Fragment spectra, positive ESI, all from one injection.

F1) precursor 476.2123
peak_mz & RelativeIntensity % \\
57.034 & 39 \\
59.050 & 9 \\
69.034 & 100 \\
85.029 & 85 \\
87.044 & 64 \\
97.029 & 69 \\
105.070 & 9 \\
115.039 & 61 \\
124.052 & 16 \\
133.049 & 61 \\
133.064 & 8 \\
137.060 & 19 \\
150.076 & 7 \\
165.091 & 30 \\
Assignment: Ion C21H34NO11+, likely [M+NH4]+ of C21H30O11; structure open. Class: Organooxygen compounds. Collision energy 27.5.
Peaks:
  57.034: C3H5O+
  59.050: C3H7O+
  69.034: C4H5O+
  85.029: C4H5O2+
  87.044: C4H7O2+
  97.029: C5H5O2+
  105.070: C8H9+
  115.039: C5H7O3+
  124.052: C7H8O2+•
  133.049: C5H9O4+
  133.064: C9H9O+
  137.060: C8H9O2+
  150.076: C5H12NO4+
  165.091: C10H13O2+
Possible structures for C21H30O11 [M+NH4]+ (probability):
  2-Methoxy-4-allylphenyl 6-O-apio-furanosyl-glucopyranoside, C=CCc1ccc(OC2OC(COC3OCC(O)(CO)C3O)C(O)C(O)C2O)c(OC)c1, p=0.50
  Gein, C=CCc1ccc(OC2OC(COC3OCC(O)C(O)C3O)C(O)C(O)C2O)c(OC)c1, p=0.04
  none of these, p=0.46

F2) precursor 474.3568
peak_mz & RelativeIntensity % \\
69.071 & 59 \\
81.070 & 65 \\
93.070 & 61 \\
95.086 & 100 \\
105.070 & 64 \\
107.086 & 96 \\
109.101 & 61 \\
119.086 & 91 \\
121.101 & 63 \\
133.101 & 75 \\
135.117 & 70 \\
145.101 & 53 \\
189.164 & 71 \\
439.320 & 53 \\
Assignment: The ion is C29H48NO4+. Collision energy 27.5.
Peaks:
  69.071: C5H9+
  81.070: C6H9+
  93.070: C7H9+
  95.086: C7H11+
  105.070: C8H9+
  107.086: C8H11+
  109.101: C8H13+
  119.086: C9H11+
  121.101: C9H13+
  133.101: C10H13+
  135.117: C10H15+
  145.101: C11H13+
  189.164: C14H21+
  439.320: C29H43O3+ loss of H2O + NH3

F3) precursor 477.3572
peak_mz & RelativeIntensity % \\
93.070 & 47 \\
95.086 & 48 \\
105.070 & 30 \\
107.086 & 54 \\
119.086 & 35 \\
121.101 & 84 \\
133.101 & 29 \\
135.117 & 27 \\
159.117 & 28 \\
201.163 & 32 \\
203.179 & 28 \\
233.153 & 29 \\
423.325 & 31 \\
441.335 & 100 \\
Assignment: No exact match. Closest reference: 2alpha,3beta,12alpha,21,24(R),25-Hexahydroxylanost-8-ene, CC(C)(O)C(O)CCC(CO)C1CCC2(C)C3=C(CC(O)C12C)C1(C)CC(O)C(O)C(C)(C)C1CC3 ([M+H-H2O]+ 491.3731), shifted by -14.0157 (-CH2). That gives C29H49O5+. The scaffold is a hypothesis. Collision energy 27.5.
Peaks:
  93.070: C7H9+
  95.086: C7H11+
  105.070: C8H9+
  107.086: C8H11+
  119.086: C9H11+
  121.101: C9H13+
  133.101: C10H13+
  135.117: C10H15+
  159.117: C12H15+
  423.325: C29H43O2+ loss of 3 H2O
  441.335: C29H45O3+ loss of 2 H2O

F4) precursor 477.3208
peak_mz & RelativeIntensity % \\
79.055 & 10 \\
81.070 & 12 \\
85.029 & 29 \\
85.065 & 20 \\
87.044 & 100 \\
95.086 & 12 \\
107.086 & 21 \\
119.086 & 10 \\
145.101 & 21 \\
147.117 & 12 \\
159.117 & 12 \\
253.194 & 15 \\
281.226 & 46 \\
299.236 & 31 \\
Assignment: The ion is C28H45O6+. Class: Steroids and steroid derivatives. Collision energy 27.5.
Peaks:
  79.055: C6H7+
  81.070: C6H9+
  85.029: C4H5O2+
  85.065: C5H9O+
  87.044: C4H7O2+
  95.086: C7H11+
  107.086: C8H11+
  119.086: C9H11+
  145.101: C11H13+
  147.117: C11H15+
  159.117: C12H15+
  253.194: C19H25+
  281.226: C21H29+
  299.236: C21H31O+

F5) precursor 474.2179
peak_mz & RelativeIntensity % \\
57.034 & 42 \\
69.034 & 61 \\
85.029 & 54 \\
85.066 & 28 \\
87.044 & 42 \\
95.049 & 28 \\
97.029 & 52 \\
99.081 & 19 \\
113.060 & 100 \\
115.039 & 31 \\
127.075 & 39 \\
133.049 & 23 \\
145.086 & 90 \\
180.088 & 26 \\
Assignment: The ion is C18H36NO13+. Collision energy 27.5.
Peaks:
  57.034: C3H5O+
  69.034: C4H5O+
  85.029: C4H5O2+
  85.066: C5H9O+
  87.044: C4H7O2+
  95.049: C6H7O+
  97.029: C5H5O2+
  99.081: C6H11O+
  113.060: C6H9O2+
  115.039: C5H7O3+
  127.075: C7H11O2+
  133.049: C5H9O4+
  145.086: C7H13O3+
  180.088: C6H14NO5+

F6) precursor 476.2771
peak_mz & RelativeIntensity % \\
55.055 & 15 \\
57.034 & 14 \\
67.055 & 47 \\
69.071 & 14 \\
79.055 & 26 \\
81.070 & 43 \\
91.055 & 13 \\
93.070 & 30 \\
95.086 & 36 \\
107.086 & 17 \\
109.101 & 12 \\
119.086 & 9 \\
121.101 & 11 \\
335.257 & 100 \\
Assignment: Level 3: LPE 18:3 | C23H42NO7P | [M+H]+. The chain is known only by its carbons and double bonds. Collision energy 27.5.
Peaks:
  55.055: C4H7+
  57.034: C3H5O+
  67.055: C5H7+
  69.071: C5H9+
  79.055: C6H7+
  81.070: C6H9+
  91.055: C7H7+
  93.070: C7H9+
  95.086: C7H11+
  107.086: C8H11+
  109.101: C8H13+
  119.086: C9H11+
  121.101: C9H13+
  335.257: C21H35O3+

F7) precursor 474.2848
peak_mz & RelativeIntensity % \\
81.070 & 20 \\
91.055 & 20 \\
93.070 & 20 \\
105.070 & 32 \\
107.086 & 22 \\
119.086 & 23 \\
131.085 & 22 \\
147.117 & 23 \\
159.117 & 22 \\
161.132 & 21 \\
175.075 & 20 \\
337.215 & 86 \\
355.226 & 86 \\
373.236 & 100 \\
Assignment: The ion is C27H40NO6+. Class: Steroids and steroid derivatives. Collision energy 27.5.
Peaks:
  81.070: C6H9+
  91.055: C7H7+
  93.070: C7H9+
  105.070: C8H9+
  107.086: C8H11+
  119.086: C9H11+
  131.085: C10H11+
  147.117: C11H15+
  159.117: C12H15+
  161.132: C12H17+
  175.075: C11H11O2+
  337.215: C23H29O2+
  355.226: C23H31O3+
  373.236: C23H33O4+

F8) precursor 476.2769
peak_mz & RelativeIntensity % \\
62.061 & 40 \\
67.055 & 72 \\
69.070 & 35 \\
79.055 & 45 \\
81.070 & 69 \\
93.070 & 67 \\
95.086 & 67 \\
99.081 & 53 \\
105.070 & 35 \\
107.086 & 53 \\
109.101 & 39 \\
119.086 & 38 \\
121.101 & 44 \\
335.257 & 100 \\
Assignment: LPE 18:3, C23H42NO7P, [M+H]+; lysophosphatidylethanolamine by its class-specific fragments. The chain is known only by its carbons and double bonds. Collision energy 27.5.
Peaks:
  62.061: C2H8NO+
  67.055: C5H7+
  69.070: C5H9+
  79.055: C6H7+
  81.070: C6H9+
  93.070: C7H9+
  95.086: C7H11+
  99.081: C6H11O+
  105.070: C8H9+
  107.086: C8H11+
  109.101: C8H13+
  119.086: C9H11+
  121.101: C9H13+
  335.257: C21H35O3+

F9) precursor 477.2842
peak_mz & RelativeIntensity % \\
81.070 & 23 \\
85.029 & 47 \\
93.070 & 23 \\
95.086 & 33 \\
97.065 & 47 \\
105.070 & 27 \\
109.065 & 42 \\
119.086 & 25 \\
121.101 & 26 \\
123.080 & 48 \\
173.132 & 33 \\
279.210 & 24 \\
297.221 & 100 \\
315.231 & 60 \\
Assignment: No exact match. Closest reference: testosterone glucoside, CC12CCC(=O)C=C1CCC1C2CCC2(C)C(OC3OC(CO)C(O)C(O)C3O)CCC12 ([M+H]+ 451.2690), shifted by +26.0157 (+C2H2). That gives C27H40O7 ([M+H]+). The formula is firmer than the structure. Collision energy 27.5.
Peaks:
  81.070: C6H9+
  85.029: C4H5O2+
  93.070: C7H9+
  95.086: C7H11+
  97.065: C6H9O+
  105.070: C8H9+
  109.065: C7H9O+
  119.086: C9H11+
  121.101: C9H13+
  123.080: C8H11O+
  173.132: C13H17+
  279.210: C21H27+
  297.221: C21H29O+
  315.231: C21H31O2+

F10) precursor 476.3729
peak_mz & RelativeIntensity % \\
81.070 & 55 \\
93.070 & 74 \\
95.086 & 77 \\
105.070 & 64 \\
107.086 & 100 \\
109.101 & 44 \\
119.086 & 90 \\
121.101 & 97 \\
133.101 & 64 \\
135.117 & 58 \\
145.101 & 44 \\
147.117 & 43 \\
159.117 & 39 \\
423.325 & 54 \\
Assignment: The ion is C29H50NO4+. Class: Prenol lipids. Collision energy 27.5.
Peaks:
  81.070: C6H9+
  93.070: C7H9+
  95.086: C7H11+
  105.070: C8H9+
  107.086: C8H11+
  109.101: C8H13+
  119.086: C9H11+
  121.101: C9H13+
  133.101: C10H13+
  135.117: C10H15+
  145.101: C11H13+
  147.117: C11H15+
  159.117: C12H15+
  423.325: C29H43O2+ loss of 2 H2O + NH3

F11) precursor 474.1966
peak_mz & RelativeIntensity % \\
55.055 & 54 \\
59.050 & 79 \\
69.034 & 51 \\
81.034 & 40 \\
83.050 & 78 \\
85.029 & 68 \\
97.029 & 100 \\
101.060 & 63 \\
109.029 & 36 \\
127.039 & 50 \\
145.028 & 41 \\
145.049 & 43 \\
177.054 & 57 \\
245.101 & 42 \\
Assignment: Ion C21H32NO11+, likely [M+NH4]+ of C21H28O11; structure open. Collision energy 27.5.
Peaks:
  55.055: C4H7+
  59.050: C3H7O+
  69.034: C4H5O+
  81.034: C5H5O+
  83.050: C5H7O+
  85.029: C4H5O2+
  97.029: C5H5O2+
  101.060: C5H9O2+
  109.029: C6H5O2+
  127.039: C6H7O3+
  145.028: C9H5O2+
  145.049: C6H9O4+
  177.054: C10H9O3+
  245.101: C11H17O6+
Possible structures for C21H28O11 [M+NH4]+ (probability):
  COc1cc(C=CC(=O)O)ccc1OC1OC(COC(=O)CC(C)(C)O)C(O)C(O)C1O (in silico), p=0.21
  none of these, p=0.79

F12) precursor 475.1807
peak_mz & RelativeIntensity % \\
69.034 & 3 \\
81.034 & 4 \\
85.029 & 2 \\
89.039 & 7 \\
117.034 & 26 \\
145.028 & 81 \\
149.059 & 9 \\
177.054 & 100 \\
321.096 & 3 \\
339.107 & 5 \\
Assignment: Ion C21H31O12+, likely [M+H]+ of C21H30O12; structure open. Class: Fatty Acyls. Collision energy 27.5.
Peaks:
  81.034: C5H5O+
  89.039: C7H5+
  117.034: C8H5O+
  145.028: C9H5O2+
  149.059: C9H9O2+
  177.054: C10H9O3+

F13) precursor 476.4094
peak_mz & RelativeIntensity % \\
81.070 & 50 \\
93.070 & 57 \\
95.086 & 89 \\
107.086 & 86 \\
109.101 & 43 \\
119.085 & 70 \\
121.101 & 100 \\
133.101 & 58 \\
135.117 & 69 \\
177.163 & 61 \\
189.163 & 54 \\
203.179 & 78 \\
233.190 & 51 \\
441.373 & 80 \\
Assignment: Ion C30H54NO3+, likely [M+NH4]+ of C30H50O3; structure open. Class: Prenol lipids. Collision energy 27.5.
Peaks:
  81.070: C6H9+
  93.070: C7H9+
  95.086: C7H11+
  107.086: C8H11+
  109.101: C8H13+
  119.085: C9H11+
  121.101: C9H13+
  133.101: C10H13+
  135.117: C10H15+
  177.163: C13H21+
  189.163: C14H21+
  203.179: C15H23+
  233.190: C16H25O+
  441.373: C30H49O2+ loss of H2O + NH3

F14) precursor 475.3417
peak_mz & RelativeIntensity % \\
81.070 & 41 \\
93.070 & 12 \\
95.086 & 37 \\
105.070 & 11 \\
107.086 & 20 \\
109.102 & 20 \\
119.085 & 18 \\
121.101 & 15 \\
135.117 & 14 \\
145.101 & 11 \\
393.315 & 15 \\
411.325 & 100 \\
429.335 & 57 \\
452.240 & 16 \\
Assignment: The ion is C29H47O5+. Collision energy 27.5.
Peaks:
  81.070: C6H9+
  93.070: C7H9+
  95.086: C7H11+
  105.070: C8H9+
  107.086: C8H11+
  109.102: C8H13+
  119.085: C9H11+
  121.101: C9H13+
  135.117: C10H15+
  145.101: C11H13+
  393.315: C28H41O+ loss of CH6O4
  411.325: C28H43O2+ loss of CH2O2 + H2O
  429.335: C28H45O3+ loss of CH2O2

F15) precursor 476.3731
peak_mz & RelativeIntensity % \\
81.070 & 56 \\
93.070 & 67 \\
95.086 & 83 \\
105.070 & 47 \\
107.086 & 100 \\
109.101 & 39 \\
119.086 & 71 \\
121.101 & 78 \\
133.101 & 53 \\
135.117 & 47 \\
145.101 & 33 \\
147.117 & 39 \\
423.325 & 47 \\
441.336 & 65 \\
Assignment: Ion C29H50NO4+, likely [M+NH4]+ of C29H46O4; structure open. Class: Prenol lipids. Collision energy 27.5.
Peaks:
  81.070: C6H9+
  93.070: C7H9+
  95.086: C7H11+
  105.070: C8H9+
  107.086: C8H11+
  109.101: C8H13+
  119.086: C9H11+
  121.101: C9H13+
  133.101: C10H13+
  135.117: C10H15+
  145.101: C11H13+
  147.117: C11H15+
  441.336: C29H45O3+ loss of H2O + NH3

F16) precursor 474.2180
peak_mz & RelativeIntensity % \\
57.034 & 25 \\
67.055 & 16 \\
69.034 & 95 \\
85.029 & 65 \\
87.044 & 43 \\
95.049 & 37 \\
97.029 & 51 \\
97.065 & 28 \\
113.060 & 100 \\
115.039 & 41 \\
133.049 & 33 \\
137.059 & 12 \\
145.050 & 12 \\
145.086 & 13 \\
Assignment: Ion C18H36NO13+, likely [M+NH4]+ of C18H32O13; structure open. Collision energy 27.5.
Peaks:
  57.034: C3H5O+
  67.055: C5H7+
  69.034: C4H5O+
  85.029: C4H5O2+
  87.044: C4H7O2+
  95.049: C6H7O+
  97.029: C5H5O2+
  97.065: C6H9O+
  113.060: C6H9O2+
  115.039: C5H7O3+
  133.049: C5H9O4+
  137.059: C8H9O2+
  145.050: C6H9O4+
  145.086: C7H13O3+

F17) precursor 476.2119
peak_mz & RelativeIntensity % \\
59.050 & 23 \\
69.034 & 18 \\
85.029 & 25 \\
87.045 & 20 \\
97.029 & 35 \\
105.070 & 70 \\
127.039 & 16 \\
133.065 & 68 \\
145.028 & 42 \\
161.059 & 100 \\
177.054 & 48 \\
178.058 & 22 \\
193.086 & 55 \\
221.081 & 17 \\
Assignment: Ion C21H34NO11+, likely [M+NH4]+ of C21H30O11; structure open. Class: Organooxygen compounds. Collision energy 27.5.
Peaks:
  59.050: C3H7O+
  69.034: C4H5O+
  85.029: C4H5O2+
  87.045: C4H7O2+
  97.029: C5H5O2+
  105.070: C8H9+
  127.039: C6H7O3+
  133.065: C9H9O+
  145.028: C9H5O2+
  161.059: C10H9O2+
  177.054: C10H9O3+
  193.086: C11H13O3+
  221.081: C12H13O4+

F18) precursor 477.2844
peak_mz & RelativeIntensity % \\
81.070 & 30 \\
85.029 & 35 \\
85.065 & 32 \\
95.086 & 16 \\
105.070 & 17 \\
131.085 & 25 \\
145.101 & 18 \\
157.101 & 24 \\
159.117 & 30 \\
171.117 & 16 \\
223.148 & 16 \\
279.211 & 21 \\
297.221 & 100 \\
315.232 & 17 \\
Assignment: Level 3: related to the [M+H]+ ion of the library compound, CC12CCC(OC3OC(CO)C(O)C(O)C3O)CC1=CCC1C2CCC2(C)C(C3=CC(=O)OC3)CCC12O, with -C2H2O2 (-58.0055 Da). That gives C27H40O7 ([M+H]+). The scaffold is a hypothesis. Collision energy 27.5.
Peaks:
  81.070: C6H9+
  85.029: C4H5O2+
  95.086: C7H11+
  105.070: C8H9+
  131.085: C10H11+
  145.101: C11H13+
  157.101: C12H13+
  159.117: C12H15+
  171.117: C13H15+
  223.148: C17H19+
  279.211: C21H27+
  297.221: C21H29O+
  315.232: C21H31O2+

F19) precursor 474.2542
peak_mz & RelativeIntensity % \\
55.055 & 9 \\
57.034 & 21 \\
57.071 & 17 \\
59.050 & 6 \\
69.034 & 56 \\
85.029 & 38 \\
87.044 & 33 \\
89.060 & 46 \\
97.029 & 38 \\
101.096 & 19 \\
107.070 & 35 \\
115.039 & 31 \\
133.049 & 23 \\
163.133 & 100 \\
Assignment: Ion C19H40NO12+, likely [M+NH4]+ of C19H36O12; structure open. Class: Organooxygen compounds. Collision energy 27.5.
Peaks:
  55.055: C4H7+
  57.034: C3H5O+
  57.071: C4H9+
  59.050: C3H7O+
  69.034: C4H5O+
  85.029: C4H5O2+
  87.044: C4H7O2+
  89.060: C4H9O2+
  97.029: C5H5O2+
  101.096: C6H13O+
  107.070: C4H11O3+
  115.039: C5H7O3+
  133.049: C5H9O4+
  163.133: C8H19O3+

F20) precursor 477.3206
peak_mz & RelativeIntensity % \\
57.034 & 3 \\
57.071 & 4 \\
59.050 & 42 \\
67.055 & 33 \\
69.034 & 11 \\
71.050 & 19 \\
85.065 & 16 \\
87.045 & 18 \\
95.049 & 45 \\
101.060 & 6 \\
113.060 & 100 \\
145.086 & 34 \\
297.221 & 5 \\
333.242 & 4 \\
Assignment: Ion C28H45O6+, likely [M+H]+ of C28H44O6; structure open. Collision energy 27.5.
Peaks:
  57.071: C4H9+
  59.050: C3H7O+
  67.055: C5H7+
  69.034: C4H5O+
  71.050: C4H7O+
  85.065: C5H9O+
  87.045: C4H7O2+
  95.049: C6H7O+
  101.060: C5H9O2+
  113.060: C6H9O2+
  145.086: C7H13O3+
  297.221: C21H29O+
  333.242: C21H33O3+
Possible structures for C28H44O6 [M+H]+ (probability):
  COC1CC(OC2CCC3(C)C(=CCC4C3CC3OC(C)C5CCC4(O)C35C)C2)OC(C)C1O, p=0.44
  COC1CC(OC2CCC3(C)C(=CCC4C3CCC3(C)C(C(C)=O)CCC43O)C2)OC(C)C1O (in silico), p=0.04
  none of these, p=0.52

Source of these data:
Organism listed for the study: Crataegus pinnatifida
Instrument: Q Exactive
Dataset: Reference metabolome of Crataegus pinnatifida, several tissues, redundant spectra removed
